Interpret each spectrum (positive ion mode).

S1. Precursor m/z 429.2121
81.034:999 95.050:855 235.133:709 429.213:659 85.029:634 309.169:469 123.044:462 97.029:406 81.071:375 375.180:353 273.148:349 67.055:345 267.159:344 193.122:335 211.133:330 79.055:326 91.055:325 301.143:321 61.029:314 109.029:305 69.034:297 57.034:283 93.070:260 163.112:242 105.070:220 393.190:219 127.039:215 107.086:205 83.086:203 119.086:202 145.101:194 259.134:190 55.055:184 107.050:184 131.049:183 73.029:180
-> The ion is C21H33O9+. Estimated probability 0.96. Collision energy 27.5.
Assigned peaks: 429.213 C21H33O9+ (precursor) | 375.180 C21H27O6+ | 309.169 C17H25O5+ | 301.143 C18H21O4+ | 267.159 C15H23O4+ | 235.133 C14H19O3+ | 211.133 C12H19O3+ | 193.122 C12H17O2+ | 163.112 C11H15O+ | 145.101 C11H13+ | 131.049 C9H7O+ | 127.039 C6H7O3+ | 123.044 C7H7O2+ | 119.086 C9H11+ | 109.029 C6H5O2+ | 107.086 C8H11+ | 107.050 C7H7O+ | 105.070 C8H9+ | 97.029 C5H5O2+ | 95.050 C6H7O+ | 93.070 C7H9+ | 91.055 C7H7+ | 85.029 C4H5O2+ | 83.086 C6H11+ | 81.071 C6H9+ | 81.034 C5H5O+ | 79.055 C6H7+ | 73.029 C3H5O2+ | 69.034 C4H5O+ | 67.055 C5H7+ | 61.029 C2H5O2+ | 57.034 C3H5O+ | 55.055 C4H7+

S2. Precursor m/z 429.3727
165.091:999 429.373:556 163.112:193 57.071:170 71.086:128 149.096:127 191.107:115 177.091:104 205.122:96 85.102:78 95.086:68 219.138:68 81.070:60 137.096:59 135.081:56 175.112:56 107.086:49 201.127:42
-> The ion is C29H49O2+. Likely class: Prenol lipids. Estimated probability 0.99. Collision energy 27.5.
Assigned peaks: 429.373 C29H49O2+ (precursor) | 219.138 C14H19O2+ | 205.122 C13H17O2+ | 201.127 C14H17O+ | 191.107 C12H15O2+ | 177.091 C11H13O2+ | 175.112 C12H15O+ | 165.091 C10H13O2+ | 163.112 C11H15O+ | 149.096 C10H13O+ | 137.096 C9H13O+ | 135.081 C9H11O+ | 107.086 C8H11+ | 95.086 C7H11+ | 85.102 C6H13+ | 81.070 C6H9+ | 71.086 C5H11+ | 57.071 C4H9+

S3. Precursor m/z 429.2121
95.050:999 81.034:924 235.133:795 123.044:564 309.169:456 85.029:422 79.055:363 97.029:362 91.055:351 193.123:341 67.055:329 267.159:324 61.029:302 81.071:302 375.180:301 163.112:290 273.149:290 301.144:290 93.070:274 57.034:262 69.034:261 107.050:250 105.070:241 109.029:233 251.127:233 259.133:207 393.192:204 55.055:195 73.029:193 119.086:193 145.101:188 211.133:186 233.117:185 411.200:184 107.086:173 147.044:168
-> The ion is C21H33O9+. Estimated probability 0.96. Collision energy 27.5.
Assigned peaks: 393.192 C21H29O7+ | 375.180 C21H27O6+ | 309.169 C17H25O5+ | 301.144 C18H21O4+ | 267.159 C15H23O4+ | 251.127 C14H19O4+ | 235.133 C14H19O3+ | 233.117 C14H17O3+ | 211.133 C12H19O3+ | 193.123 C12H17O2+ | 163.112 C11H15O+ | 147.044 C9H7O2+ | 145.101 C11H13+ | 123.044 C7H7O2+ | 119.086 C9H11+ | 109.029 C6H5O2+ | 107.086 C8H11+ | 107.050 C7H7O+ | 105.070 C8H9+ | 97.029 C5H5O2+ | 95.050 C6H7O+ | 93.070 C7H9+ | 91.055 C7H7+ | 85.029 C4H5O2+ | 81.071 C6H9+ | 81.034 C5H5O+ | 79.055 C6H7+ | 73.029 C3H5O2+ | 69.034 C4H5O+ | 67.055 C5H7+ | 61.029 C2H5O2+ | 57.034 C3H5O+ | 55.055 C4H7+

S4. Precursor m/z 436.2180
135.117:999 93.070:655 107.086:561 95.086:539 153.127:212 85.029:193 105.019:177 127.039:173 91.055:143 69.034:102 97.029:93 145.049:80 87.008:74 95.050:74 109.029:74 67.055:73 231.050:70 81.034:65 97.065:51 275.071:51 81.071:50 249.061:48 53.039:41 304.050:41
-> Likely formula C19H30O10 ([M+NH4]+, ion C19H34NO10+). Estimated probability 0.96. Collision energy 27.5.
Assigned peaks: 249.061 C9H13O8+ | 231.050 C9H11O7+ | 153.127 C10H17O+ | 145.049 C6H9O4+ | 135.117 C10H15+ | 127.039 C6H7O3+ | 109.029 C6H5O2+ | 107.086 C8H11+ | 105.019 C3H5O4+ | 97.065 C6H9O+ | 97.029 C5H5O2+ | 95.086 C7H11+ | 95.050 C6H7O+ | 93.070 C7H9+ | 91.055 C7H7+ | 87.008 C3H3O3+ | 85.029 C4H5O2+ | 81.071 C6H9+ | 81.034 C5H5O+ | 69.034 C4H5O+ | 67.055 C5H7+ | 53.039 C4H5+

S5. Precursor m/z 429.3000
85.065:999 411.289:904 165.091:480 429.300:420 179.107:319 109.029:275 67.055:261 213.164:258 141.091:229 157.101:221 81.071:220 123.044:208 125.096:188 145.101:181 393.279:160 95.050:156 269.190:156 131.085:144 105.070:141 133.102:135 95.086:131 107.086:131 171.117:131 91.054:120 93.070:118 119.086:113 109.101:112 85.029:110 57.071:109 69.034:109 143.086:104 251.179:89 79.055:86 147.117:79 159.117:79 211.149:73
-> The ion is C27H41O4+. Estimated probability 1.00. Collision energy 27.5.
Assigned peaks: 429.300 C27H41O4+ (precursor) | 411.289 C27H39O3+ | 393.279 C27H37O2+ | 269.190 C19H25O+ | 251.179 C19H23+ | 213.164 C16H21+ | 211.149 C16H19+ | 179.107 C11H15O2+ | 171.117 C13H15+ | 165.091 C10H13O2+ | 159.117 C12H15+ | 157.101 C12H13+ | 147.117 C11H15+ | 145.101 C11H13+ | 143.086 C11H11+ | 141.091 C8H13O2+ | 133.102 C10H13+ | 131.085 C10H11+ | 125.096 C8H13O+ | 123.044 C7H7O2+ | 119.086 C9H11+ | 109.101 C8H13+ | 109.029 C6H5O2+ | 107.086 C8H11+ | 105.070 C8H9+ | 95.086 C7H11+ | 95.050 C6H7O+ | 93.070 C7H9+ | 91.054 C7H7+ | 85.065 C5H9O+ | 85.029 C4H5O2+ | 81.071 C6H9+ | 79.055 C6H7+ | 69.034 C4H5O+ | 67.055 C5H7+ | 57.071 C4H9+

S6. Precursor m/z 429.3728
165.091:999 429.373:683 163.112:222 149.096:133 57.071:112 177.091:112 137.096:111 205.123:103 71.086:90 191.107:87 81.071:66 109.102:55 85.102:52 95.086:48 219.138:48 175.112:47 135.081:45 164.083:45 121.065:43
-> The ion is C29H49O2+. Likely class: Prenol lipids. Estimated probability 0.99. Collision energy 27.5.
Ranked candidates: Cc1c(C)c2c(c(C)c1O)C=CC(C)(CCCC(C)CCCC(C)CCCC(C)C)O2 as [M+H]+, p=0.12 | Tocopherylquinone, CC1=C(C)C(=O)C(CCC(C)(O)CCCC(C)CCCC(C)CCCC(C)C)=C(C)C1=O as [M+H-H2O]+, p=0.09 | Cc1c(C)c2c(c(C)c1O)CCC(C)(CCCC(C)CCCC(C)CCCC(C)(C)O)O2 as [M+H-H2O]+, p=0.04 | 13-hydroxy-alpha-tocopherol, Cc1c(C)c2c(c(C)c1O)CCC(C)(CCCC(C)CCCC(C)CCCC(C)CO)O2 as [M+H-H2O]+, p=0.03 | something else, p=0.72
Assigned peaks: 429.373 C29H49O2+ (precursor) | 219.138 C14H19O2+ | 205.123 C13H17O2+ | 191.107 C12H15O2+ | 177.091 C11H13O2+ | 175.112 C12H15O+ | 165.091 C10H13O2+ | 163.112 C11H15O+ | 149.096 C10H13O+ | 137.096 C9H13O+ | 135.081 C9H11O+ | 121.065 C8H9O+ | 109.102 C8H13+ | 95.086 C7H11+ | 85.102 C6H13+ | 81.071 C6H9+ | 71.086 C5H11+ | 57.071 C4H9+

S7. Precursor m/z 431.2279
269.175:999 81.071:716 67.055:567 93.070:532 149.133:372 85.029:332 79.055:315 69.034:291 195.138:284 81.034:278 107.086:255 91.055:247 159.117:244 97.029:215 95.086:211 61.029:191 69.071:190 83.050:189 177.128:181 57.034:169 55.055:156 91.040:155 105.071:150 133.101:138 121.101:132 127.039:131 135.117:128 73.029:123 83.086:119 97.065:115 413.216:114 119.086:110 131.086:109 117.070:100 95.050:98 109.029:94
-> The ion is C21H35O9+. Estimated probability 0.95. Collision energy 27.5.
Assigned peaks: 269.175 C15H25O4+ | 195.138 C12H19O2+ | 177.128 C12H17O+ | 159.117 C12H15+ | 149.133 C11H17+ | 135.117 C10H15+ | 133.101 C10H13+ | 131.086 C10H11+ | 127.039 C6H7O3+ | 121.101 C9H13+ | 119.086 C9H11+ | 117.070 C9H9+ | 109.029 C6H5O2+ | 107.086 C8H11+ | 105.071 C8H9+ | 97.065 C6H9O+ | 97.029 C5H5O2+ | 95.086 C7H11+ | 95.050 C6H7O+ | 93.070 C7H9+ | 91.055 C7H7+ | 91.040 C3H7O3+ | 85.029 C4H5O2+ | 83.086 C6H11+ | 83.050 C5H7O+ | 81.071 C6H9+ | 81.034 C5H5O+ | 79.055 C6H7+ | 73.029 C3H5O2+ | 69.071 C5H9+ | 69.034 C4H5O+ | 67.055 C5H7+ | 61.029 C2H5O2+ | 57.034 C3H5O+ | 55.055 C4H7+

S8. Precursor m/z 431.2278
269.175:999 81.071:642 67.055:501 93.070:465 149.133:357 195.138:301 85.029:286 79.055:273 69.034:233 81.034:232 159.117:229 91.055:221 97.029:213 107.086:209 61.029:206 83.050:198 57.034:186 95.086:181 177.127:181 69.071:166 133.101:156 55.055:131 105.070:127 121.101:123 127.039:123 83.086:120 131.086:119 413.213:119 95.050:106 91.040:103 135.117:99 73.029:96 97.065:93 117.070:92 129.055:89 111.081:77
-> The ion is C21H35O9+. Estimated probability 0.95. Collision energy 27.5.
Assigned peaks: 269.175 C15H25O4+ | 195.138 C12H19O2+ | 177.127 C12H17O+ | 159.117 C12H15+ | 149.133 C11H17+ | 135.117 C10H15+ | 133.101 C10H13+ | 131.086 C10H11+ | 129.055 C6H9O3+ | 127.039 C6H7O3+ | 121.101 C9H13+ | 117.070 C9H9+ | 111.081 C7H11O+ | 107.086 C8H11+ | 105.070 C8H9+ | 97.065 C6H9O+ | 97.029 C5H5O2+ | 95.086 C7H11+ | 95.050 C6H7O+ | 93.070 C7H9+ | 91.055 C7H7+ | 91.040 C3H7O3+ | 85.029 C4H5O2+ | 83.086 C6H11+ | 83.050 C5H7O+ | 81.071 C6H9+ | 81.034 C5H5O+ | 79.055 C6H7+ | 73.029 C3H5O2+ | 69.071 C5H9+ | 69.034 C4H5O+ | 67.055 C5H7+ | 61.029 C2H5O2+ | 57.034 C3H5O+ | 55.055 C4H7+

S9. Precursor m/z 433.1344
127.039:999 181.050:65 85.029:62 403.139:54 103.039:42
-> Likely formula C18H24O12 ([M+H]+, ion C18H25O12+). Likely class: Saccharolipids. Estimated probability 0.96. Collision energy 27.5.
Ranked candidates for C18H24O12 [M+H]+: Licoagroside B, Cc1occc(=O)c1OC1OC(COC(=O)CC(C)(O)CC(=O)O)C(O)C(O)C1O, p=0.30 | something else, p=0.70
Assigned peaks: 181.050 C9H9O4+ | 127.039 C6H7O3+ | 103.039 C4H7O3+ | 85.029 C4H5O2+

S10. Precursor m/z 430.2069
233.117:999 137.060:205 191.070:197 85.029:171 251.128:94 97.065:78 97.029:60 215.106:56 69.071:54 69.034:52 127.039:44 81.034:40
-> Likely formula C20H28O9 ([M+NH4]+, ion C20H32NO9+). Estimated probability 0.98. Collision energy 27.5.
Assigned peaks: 251.128 C14H19O4+ | 233.117 C14H17O3+ | 191.070 C11H11O3+ | 137.060 C8H9O2+ | 127.039 C6H7O3+ | 97.065 C6H9O+ | 97.029 C5H5O2+ | 85.029 C4H5O2+ | 81.034 C5H5O+ | 69.071 C5H9+ | 69.034 C4H5O+

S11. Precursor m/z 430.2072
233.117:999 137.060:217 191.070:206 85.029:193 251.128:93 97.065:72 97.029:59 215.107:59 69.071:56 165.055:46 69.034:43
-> Likely formula C20H28O9 ([M+NH4]+, ion C20H32NO9+). Estimated probability 0.95. Collision energy 27.5.
Assigned peaks: 251.128 C14H19O4+ | 233.117 C14H17O3+ | 215.107 C14H15O2+ | 191.070 C11H11O3+ | 165.055 C9H9O3+ | 137.060 C8H9O2+ | 97.065 C6H9O+ | 97.029 C5H5O2+ | 85.029 C4H5O2+ | 69.071 C5H9+ | 69.034 C4H5O+

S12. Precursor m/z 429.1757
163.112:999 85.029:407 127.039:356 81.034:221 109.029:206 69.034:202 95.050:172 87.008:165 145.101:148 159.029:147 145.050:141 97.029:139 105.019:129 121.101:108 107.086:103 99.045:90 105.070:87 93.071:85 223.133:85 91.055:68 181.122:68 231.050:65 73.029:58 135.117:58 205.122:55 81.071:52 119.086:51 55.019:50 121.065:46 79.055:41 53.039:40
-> Likely formula C20H28O10 ([M+H]+, ion C20H29O10+). Estimated probability 0.93. Collision energy 27.5.
Assigned peaks: 231.050 C9H11O7+ | 223.133 C13H19O3+ | 205.122 C13H17O2+ | 181.122 C11H17O2+ | 163.112 C11H15O+ | 159.029 C6H7O5+ | 145.101 C11H13+ | 145.050 C6H9O4+ | 135.117 C10H15+ | 127.039 C6H7O3+ | 121.101 C9H13+ | 121.065 C8H9O+ | 119.086 C9H11+ | 109.029 C6H5O2+ | 107.086 C8H11+ | 105.070 C8H9+ | 105.019 C3H5O4+ | 99.045 C5H7O2+ | 97.029 C5H5O2+ | 95.050 C6H7O+ | 93.071 C7H9+ | 91.055 C7H7+ | 87.008 C3H3O3+ | 85.029 C4H5O2+ | 81.071 C6H9+ | 81.034 C5H5O+ | 79.055 C6H7+ | 73.029 C3H5O2+ | 69.034 C4H5O+ | 55.019 C3H3O+ | 53.039 C4H5+

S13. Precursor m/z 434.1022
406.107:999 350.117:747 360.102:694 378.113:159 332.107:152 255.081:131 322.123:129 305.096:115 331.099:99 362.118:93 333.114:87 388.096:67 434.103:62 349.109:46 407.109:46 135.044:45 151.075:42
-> Best formula C19H19N3O7S as [M+H]+; not identified further. Collision energy 27.5.
Assigned peaks: 434.103 C19H20N3O7S+ (precursor) | 406.107 C18H20N3O6S+ | 388.096 C18H18N3O5S+ | 378.113 C17H20N3O5S+ | 362.118 C17H20N3O4S+ | 360.102 C17H18N3O4S+ | 350.117 C16H20N3O4S+ | 332.107 C16H18N3O3S+ | 305.096 C15H17N2O3S+ | 255.081 C11H15N2O3S+ | 151.075 C9H11O2+ | 135.044 C8H7O2+

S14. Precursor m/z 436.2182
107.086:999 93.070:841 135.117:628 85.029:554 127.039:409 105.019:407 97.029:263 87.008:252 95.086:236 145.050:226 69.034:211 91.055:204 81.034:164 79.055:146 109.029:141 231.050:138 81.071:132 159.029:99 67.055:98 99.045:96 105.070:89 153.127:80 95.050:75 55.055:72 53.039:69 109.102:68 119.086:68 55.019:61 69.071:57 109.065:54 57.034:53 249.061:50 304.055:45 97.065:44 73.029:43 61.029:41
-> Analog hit: 2-[(2E)-4-hydroxy-3,7-dimethylocta-2,6-dienoxy]-6-(hydroxymethyl)oxane-3,4,5-triol | CC(C)=CCC(O)C(C)=CCOC1OC(CO)C(O)C(O)C1O | [M+NH4]+ | delta +86.0004 | +C3H2O3. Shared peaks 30, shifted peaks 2. That gives C19H30O10 ([M+NH4]+). The scaffold is a hypothesis. Collision energy 27.5.
Assigned peaks: 159.029 C6H7O5+ | 145.050 C6H9O4+ | 135.117 C10H15+ | 127.039 C6H7O3+ | 119.086 C9H11+ | 109.102 C8H13+ | 109.065 C7H9O+ | 109.029 C6H5O2+ | 107.086 C8H11+ | 105.070 C8H9+ | 99.045 C5H7O2+ | 97.065 C6H9O+ | 97.029 C5H5O2+ | 95.086 C7H11+ | 95.050 C6H7O+ | 93.070 C7H9+ | 91.055 C7H7+ | 85.029 C4H5O2+ | 81.071 C6H9+ | 81.034 C5H5O+ | 79.055 C6H7+ | 73.029 C3H5O2+ | 69.071 C5H9+ | 69.034 C4H5O+ | 67.055 C5H7+ | 61.029 C2H5O2+ | 57.034 C3H5O+ | 55.055 C4H7+ | 55.019 C3H3O+ | 53.039 C4H5+

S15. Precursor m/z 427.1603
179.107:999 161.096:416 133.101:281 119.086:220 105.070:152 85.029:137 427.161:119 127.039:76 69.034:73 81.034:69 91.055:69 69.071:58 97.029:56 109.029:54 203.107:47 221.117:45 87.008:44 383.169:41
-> The ion is C20H27O10+. Estimated probability 0.97. Collision energy 27.5.
Assigned peaks: 427.161 C20H27O10+ (precursor) | 221.117 C13H17O3+ | 203.107 C13H15O2+ | 179.107 C11H15O2+ | 161.096 C11H13O+ | 133.101 C10H13+ | 127.039 C6H7O3+ | 119.086 C9H11+ | 109.029 C6H5O2+ | 105.070 C8H9+ | 97.029 C5H5O2+ | 91.055 C7H7+ | 87.008 C3H3O3+ | 85.029 C4H5O2+ | 81.034 C5H5O+ | 69.071 C5H9+ | 69.034 C4H5O+

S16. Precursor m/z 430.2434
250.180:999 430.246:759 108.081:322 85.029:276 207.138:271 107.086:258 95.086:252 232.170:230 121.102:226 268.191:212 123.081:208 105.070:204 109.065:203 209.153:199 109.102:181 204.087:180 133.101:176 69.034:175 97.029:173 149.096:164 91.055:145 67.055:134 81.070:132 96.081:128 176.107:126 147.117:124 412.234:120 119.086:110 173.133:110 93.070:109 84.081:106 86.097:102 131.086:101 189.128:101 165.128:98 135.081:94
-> The ion is C21H36NO8+. Estimated probability 0.90. Collision energy 27.5.
Assigned peaks: 430.246 C21H36NO8+ (precursor) | 412.234 C21H34NO7+ | 268.191 C15H26NO3+ | 250.180 C15H24NO2+ | 232.170 C15H22NO+ | 209.153 C13H21O2+ | 207.138 C13H19O2+ | 204.087 C8H14NO5+ | 189.128 C13H17O+ | 176.107 C11H14NO+ | 173.133 C13H17+ | 165.128 C11H17O+ | 149.096 C10H13O+ | 147.117 C11H15+ | 135.081 C9H11O+ | 133.101 C10H13+ | 131.086 C10H11+ | 123.081 C8H11O+ | 121.102 C9H13+ | 119.086 C9H11+ | 109.102 C8H13+ | 109.065 C7H9O+ | 108.081 C7H10N+ | 107.086 C8H11+ | 105.070 C8H9+ | 97.029 C5H5O2+ | 96.081 C6H10N+ | 95.086 C7H11+ | 93.070 C7H9+ | 91.055 C7H7+ | 86.097 C5H12N+ | 85.029 C4H5O2+ | 84.081 C5H10N+ | 81.070 C6H9+ | 69.034 C4H5O+ | 67.055 C5H7+

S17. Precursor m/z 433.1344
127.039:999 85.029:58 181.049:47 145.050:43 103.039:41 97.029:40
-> Likely formula C18H24O12 ([M+H]+, ion C18H25O12+). Likely class: Saccharolipids. Estimated probability 0.96. Collision energy 27.5.
Ranked candidates for C18H24O12 [M+H]+: Licoagroside B, Cc1occc(=O)c1OC1OC(COC(=O)CC(C)(O)CC(=O)O)C(O)C(O)C1O, p=0.30 | something else, p=0.70
Assigned peaks: 181.049 C9H9O4+ | 145.050 C6H9O4+ | 127.039 C6H7O3+ | 103.039 C4H7O3+ | 97.029 C5H5O2+ | 85.029 C4H5O2+

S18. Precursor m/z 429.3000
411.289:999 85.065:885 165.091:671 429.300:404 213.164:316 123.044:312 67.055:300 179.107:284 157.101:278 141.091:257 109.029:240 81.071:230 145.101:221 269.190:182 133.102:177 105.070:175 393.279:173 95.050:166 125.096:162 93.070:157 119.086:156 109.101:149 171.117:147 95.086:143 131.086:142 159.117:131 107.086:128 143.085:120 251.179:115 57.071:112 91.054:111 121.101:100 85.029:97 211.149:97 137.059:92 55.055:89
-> The ion is C27H41O4+. Estimated probability 1.00. Collision energy 27.5.
Assigned peaks: 429.300 C27H41O4+ (precursor) | 411.289 C27H39O3+ | 393.279 C27H37O2+ | 251.179 C19H23+ | 213.164 C16H21+ | 211.149 C16H19+ | 179.107 C11H15O2+ | 171.117 C13H15+ | 165.091 C10H13O2+ | 159.117 C12H15+ | 157.101 C12H13+ | 145.101 C11H13+ | 143.085 C11H11+ | 141.091 C8H13O2+ | 137.059 C8H9O2+ | 133.102 C10H13+ | 131.086 C10H11+ | 125.096 C8H13O+ | 123.044 C7H7O2+ | 121.101 C9H13+ | 119.086 C9H11+ | 109.101 C8H13+ | 109.029 C6H5O2+ | 107.086 C8H11+ | 105.070 C8H9+ | 95.086 C7H11+ | 95.050 C6H7O+ | 93.070 C7H9+ | 91.054 C7H7+ | 85.065 C5H9O+ | 85.029 C4H5O2+ | 81.071 C6H9+ | 67.055 C5H7+ | 57.071 C4H9+ | 55.055 C4H7+

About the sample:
Study organism: Musa balbisiana
MS platform: Q Exactive
Dataset: Reference metabolome of Musa balbisiana, several tissues, redundant spectra removed
